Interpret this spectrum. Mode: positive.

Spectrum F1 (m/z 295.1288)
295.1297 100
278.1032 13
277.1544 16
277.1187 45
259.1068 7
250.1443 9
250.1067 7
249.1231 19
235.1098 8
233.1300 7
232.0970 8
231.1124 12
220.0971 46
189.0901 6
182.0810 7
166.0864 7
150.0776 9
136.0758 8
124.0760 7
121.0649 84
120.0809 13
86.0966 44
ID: Likely formula C14H18N2O5 ([M+H]+, ion C14H19N2O5+). (p = 0.84). Eluted at 158 s.
Fragment ions: 86.0966: C5H12N+; 120.0809: C8H10N+ loss of C6H9NO5; 121.0649: C8H9O+ loss of C6H10N2O4; 124.0760: C7H10NO+ loss of C7H9NO4; 136.0758: C8H10NO+ loss of C6H9NO4; 166.0864: C9H12NO2+ loss of C5H7NO3; 182.0810: C9H12NO3+ loss of C5H7NO2; 220.0971: C12H14NO3+ loss of C2H5NO2; 231.1124: C13H15N2O2+ loss of CH2O2 + H2O; 232.0970: C13H14NO3+ loss of CH5NO2; 249.1231: C13H17N2O3+ loss of CH2O2; 250.1067: C13H16NO4+ loss of CH3NO; 277.1187: C14H17N2O4+ loss of H2O; 278.1032: C14H16NO5+ loss of NH3; 295.1297: C14H19N2O5+ (precursor)

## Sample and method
Source given for the study: environmental samples
Acquired on: Q Exactive
Study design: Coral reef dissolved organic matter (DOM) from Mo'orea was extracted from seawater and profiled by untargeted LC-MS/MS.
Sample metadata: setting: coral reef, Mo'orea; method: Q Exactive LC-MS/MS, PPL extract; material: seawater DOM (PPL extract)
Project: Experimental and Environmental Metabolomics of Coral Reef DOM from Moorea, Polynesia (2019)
